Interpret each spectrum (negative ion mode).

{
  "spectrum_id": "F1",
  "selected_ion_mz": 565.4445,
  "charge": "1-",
  "ms2": [[315.2523, 1.00, "C18H35O4-"], [297.2426, 0.69, "C18H33O3-"], [549.4462, 0.59], [225.2213, 0.51, "C15H29O-"], [251.1987, 0.36, "C16H27O2-"], [531.4382, 0.34], [271.2184, 0.32], [313.2366, 0.31, "C18H33O4-"], [201.1086, 0.26], [171.1017, 0.23, "C9H15O3-"]]
}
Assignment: Best ion formula, uncertain: C34H61O6-. RT = 10.3 min Energy setting: 43.

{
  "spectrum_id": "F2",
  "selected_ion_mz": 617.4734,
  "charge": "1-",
  "ms2": [[617.4728, 1.00, "C36H66NaO6- precursor"], [313.2353, 0.31], [305.2056, 0.23, "C17H30NaO3-"], [281.2473, 0.23, "C18H33O2-"], [319.2214, 0.20, "C18H32NaO3-"], [165.0873, 0.20], [171.1000, 0.19], [317.2084, 0.14], [193.0864, 0.13, "C11H13O3-"], [127.1113, 0.12, "C8H15O-"]]
}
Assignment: Likely formula C36H68O6 ([M+Na-2H]-, ion C36H66NaO6-). This ion alone may not settle the call. RT = 10.4 min Energy setting: 47.

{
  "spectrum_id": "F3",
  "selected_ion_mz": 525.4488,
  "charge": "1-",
  "ms2": [[271.2270, 1.00, "C16H31O3-"], [253.2149, 0.42, "C16H29O2-"], [507.4336, 0.24], [467.4268, 0.22], [225.2243, 0.17], [272.2288, 0.16], [525.4514, 0.16, "C32H61O5- precursor"], [511.3940, 0.10], [357.9974, 0.09], [269.2114, 0.09, "C16H29O3-"]]
}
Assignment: The ion is C32H61O5-. RT = 10.6 min Energy setting: 40.

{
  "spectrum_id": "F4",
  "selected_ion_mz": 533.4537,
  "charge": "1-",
  "ms2": [[515.4422, 1.00, "C34H59O3-"], [471.4526, 0.64, "C33H59O-"], [516.4481, 0.56, "C34H60O3-•"], [472.4611, 0.33, "C33H60O-•"], [533.4539, 0.30, "C34H61O4- precursor"], [517.4597, 0.27], [518.4630, 0.24], [473.4639, 0.21], [474.4679, 0.18], [489.4677, 0.11]]
}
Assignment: The ion is C34H61O4-. RT = 10.6 min Energy setting: 40.

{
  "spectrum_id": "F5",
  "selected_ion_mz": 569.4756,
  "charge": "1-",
  "ms2": [[315.2527, 1.00, "C18H35O4-"], [297.2393, 0.90, "C18H33O3-"], [569.4710, 0.67, "C34H65O6- precursor"], [551.4638, 0.67, "C34H63O5-"], [271.2261, 0.64, "C16H31O3-"], [555.4368, 0.46], [533.4504, 0.45, "C34H61O4-"], [552.4786, 0.35], [225.2196, 0.35, "C15H29O-"], [141.1263, 0.35]]
}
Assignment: Best ion formula, uncertain: C34H65O6-. RT = 10.4 min Energy setting: 43.

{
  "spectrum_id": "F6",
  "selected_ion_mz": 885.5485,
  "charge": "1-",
  "ms2": [[283.2611, 1.00, "C18H35O2-"], [241.0093, 0.41, "C6H10O8P-"], [303.2314, 0.28, "C20H31O2-"], [152.9952, 0.27, "C3H6O5P-"], [284.2628, 0.13], [222.9985, 0.09, "C6H8O7P-"], [305.2474, 0.08, "C20H33O2-"], [304.2311, 0.06], [283.2221, 0.06], [315.0467, 0.06]]
}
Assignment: [M-H]- of PI 18:0_20:4, C47H83O13P (rule-based lipid annotation). RT = 11.2 min Energy setting: 68.

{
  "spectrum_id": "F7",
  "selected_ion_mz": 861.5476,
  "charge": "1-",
  "ms2": [[283.2621, 1.00, "C18H35O2-"], [279.2309, 0.60, "C18H31O2-"], [241.0108, 0.59, "C6H10O8P-"], [281.2457, 0.46, "C18H33O2-"], [152.9942, 0.25, "C3H6O5P-"], [223.0009, 0.19], [284.2629, 0.13], [280.2357, 0.11], [168.0424, 0.08], [134.9769, 0.04]]
}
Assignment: Level 3: PI 36:2 | C45H83O13P | [M-H]-. RT = 11.4 min Energy setting: 66.

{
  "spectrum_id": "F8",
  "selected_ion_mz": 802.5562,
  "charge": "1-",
  "ms2": [[279.2317, 1.00, "C18H31O2-"], [281.2467, 0.85, "C18H33O2-"], [255.2295, 0.82, "C16H31O2-"], [280.2362, 0.28], [303.2263, 0.19], [305.2456, 0.19, "C20H33O2-"], [168.0385, 0.18], [256.2337, 0.15], [152.9958, 0.14], [466.3202, 0.11, "C27H47O4P-•"]]
}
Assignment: [M+HCOO]- of PC 34:2, C42H80NO8P. RT = 11.4 min Energy setting: 62.

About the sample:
Sample origin: Homo sapiens
Instrument: Agilent 6550 QTOF
Study design: Case-control metabolomics of follicular fluid from women undergoing IVF, comparing women with unexplained infertility to controls whose male partners had abnormal semen parameters. Samples were analysed by HILIC and reversed-phase LC-MS/MS in positive and negative modes.
This injection: material: follicular fluid; method: RPLC negative mode; fertility status: Control; sample source: Follicular fluid
Title: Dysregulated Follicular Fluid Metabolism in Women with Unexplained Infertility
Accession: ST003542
